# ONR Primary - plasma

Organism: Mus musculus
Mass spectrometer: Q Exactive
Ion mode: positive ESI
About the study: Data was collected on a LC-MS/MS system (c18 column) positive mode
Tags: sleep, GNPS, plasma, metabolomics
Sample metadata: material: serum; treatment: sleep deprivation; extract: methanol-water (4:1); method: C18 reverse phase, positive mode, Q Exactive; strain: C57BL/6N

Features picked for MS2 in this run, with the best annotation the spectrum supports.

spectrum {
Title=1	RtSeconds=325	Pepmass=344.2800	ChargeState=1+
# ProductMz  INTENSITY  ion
57.0702  5  C4H9+
60.0812  8  C3H10N+
69.0702  7  C5H9+
84.9598  24
85.0285  100  C4H5O2+
97.1011  10  C7H13+
99.9753  6
109.1011  9  C8H13+
159.0656  41  C7H11O4+ loss of C12H27N
172.1333  27  C9H18NO2+ loss of C10H20O2
203.1062  8
238.8721  9
240.2318  9  C15H30NO+ loss of C4H8O3
256.8823  14
313.9954  7
344.2793  37  precursor
}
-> Ion formula C19H38NO4+; adduct and structure open. Likely class: Fatty Acyls.

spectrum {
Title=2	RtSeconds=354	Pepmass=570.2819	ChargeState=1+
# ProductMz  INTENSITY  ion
50.0174  3
55.0548  7  C4H7+
57.0342  5  C3H5O+
67.0545  30  C5H7+
79.0543  27  C6H7+
81.0703  23  C6H9+
91.0543  21  C7H7+
93.0700  17  C7H9+
95.0857  21  C7H11+
105.0700  17  C8H9+
107.0858  7  C8H11+
109.1014  4  C8H13+
117.0699  9  C9H9+
119.0857  22  C9H11+
121.1017  4
125.9590  4
131.0858  16  C10H11+
135.1163  4
143.0857  5  C11H11+
145.1010  5  C11H13+
159.1174  4
232.7812  4
238.9391  4
385.2735  100  C25H37O3+ loss of C3H8NO6P
385.3192  6
386.2771  5
}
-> Ion formula C28H45NO9P+; adduct and structure open. Likely class: Glycerophospholipids.

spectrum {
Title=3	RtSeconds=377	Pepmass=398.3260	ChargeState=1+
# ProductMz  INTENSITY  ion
60.0812  14  C3H10N+
81.0702  3
85.0285  100  C4H5O2+
144.1017  4
296.2952  6  C19H38NO+ loss of C4H6O3
339.1633  6
379.3149  8
380.3163  5  C23H42NO3+ loss of H2O
398.3267  44  precursor
}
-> Ion formula C23H44NO4+; adduct and structure open. Likely class: Fatty Acyls.

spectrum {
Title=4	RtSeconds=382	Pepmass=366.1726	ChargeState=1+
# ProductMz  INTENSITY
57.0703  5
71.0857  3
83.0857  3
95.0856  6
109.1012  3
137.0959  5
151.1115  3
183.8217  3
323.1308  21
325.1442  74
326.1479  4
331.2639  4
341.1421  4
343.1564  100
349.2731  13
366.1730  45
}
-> Unassigned.

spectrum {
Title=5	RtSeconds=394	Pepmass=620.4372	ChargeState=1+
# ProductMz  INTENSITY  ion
57.0703  29  C4H9+
71.0859  37  C5H11+
87.0440  11  C4H7O2+
89.0599  100  C4H9O2+
95.0001  5
121.0649  9  C8H9O+
133.0856  59  C6H13O3+
147.0804  5  C10H11O+
165.0908  9  C10H13O2+
177.1124  17  C8H17O4+
224.9136  5
233.1893  8  C16H25O+
277.2158  20  C18H29O2+
}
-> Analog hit: Nonoxynol-9 | CCCCCCCCCc1ccc(OCCOCCOCCOCCOCCOCCOCCOCCOCCO)cc1 | [M+NH4]+ | delta -14.0157 | -CH2. 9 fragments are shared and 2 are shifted. Formula C32H58O10, [M+NH4]+. Most simply one CH2 fewer (demethylated form or lower homolog), position undetermined. Treat the relationship as a lead only.

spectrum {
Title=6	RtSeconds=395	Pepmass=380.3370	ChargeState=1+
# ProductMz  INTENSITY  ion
57.0704  25  C4H9+
71.0859  21  C5H11+
85.1013  16  C6H13+
89.0598  100
97.1014  2
99.1169  2
107.0699  8  C4H11O3+
133.0859  34
142.9385  6
151.0963  6  C6H15O4+
177.1118  8
195.1225  26  C8H19O5+ loss of C12H27N
264.2691  2
339.1561  8
363.3112  24  C20H43O5+ loss of NH3
364.3143  2
}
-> [M+NH4]+ of C20H42O5: 3,6,9,12-Tetraoxatetracosan-1-ol, CCCCCCCCCCCCOCCOCCOCCOCCO, or an isomer much like it. Likely class: Organooxygen compounds.
Ranked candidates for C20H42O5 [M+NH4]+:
  0.40 3,6,9,12-Tetraoxatetracosan-1-ol, CCCCCCCCCCCCOCCOCCOCCOCCO
  0.05 2-[2-[2-[2-(5-methylundecoxy)ethoxy]ethoxy]ethoxy]ethanol, CCCCCCC(C)CCCCOCCOCCOCCOCCO
  0.55 none of these

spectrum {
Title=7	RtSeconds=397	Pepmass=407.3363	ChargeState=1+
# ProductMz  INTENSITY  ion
57.0704  28  C4H9+
69.0702  2
71.0858  27  C5H11+
73.0651  4  C4H9O+
85.1013  18  C6H13+
87.0440  3
89.0598  100
90.0631  2
97.1012  2
99.1171  3
107.0704  3
130.0865  3
133.0859  38
151.0965  2
177.1123  6
239.1483  5  C10H23O6+ loss of C12H24
343.2112  3
}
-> Ion formula C22H47O6+; adduct and structure open. Likely class: Organooxygen compounds.

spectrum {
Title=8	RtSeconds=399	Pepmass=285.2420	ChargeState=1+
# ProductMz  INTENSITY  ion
55.0548  13  C4H7+
57.0703  17  C4H9+
67.0546  23  C5H7+
69.0702  42  C5H9+
71.0494  15  C4H7O+
71.0858  13  C5H11+
81.0700  59  C6H9+
83.0856  54  C6H11+
93.0698  7  C7H9+ loss of C10H24O3
95.0490  15
95.0855  100  C7H11+ loss of C10H22O3
96.0527  5
97.1012  34  C7H13+ loss of C10H20O3
107.0856  6  C8H11+ loss of C9H22O3
109.1012  63  C8H13+ loss of C9H20O3
111.1167  19  C8H15+ loss of C9H18O3
121.1009  7  C9H13+ loss of C8H20O3
123.1166  20  C9H15+ loss of C8H18O3
129.0697  14
131.0856  5  C10H11+ loss of C7H22O3
135.1162  12  C10H15+ loss of C7H18O3
137.1323  15  C10H17+ loss of C7H16O3
145.1004  5  C11H13+ loss of C6H20O3
149.1322  14  C11H17+ loss of C6H16O3
221.2275  6
240.2322  8
249.2206  18  C17H29O+ loss of 2 H2O
267.2094  14
}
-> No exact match. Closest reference: FA 18:2;O ([M+H]+ 297.2424), shifted by -12.0000 (-C). 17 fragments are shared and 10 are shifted. Likely C17H32O3, observed as [M+H]+. Treat the relationship as a lead only.
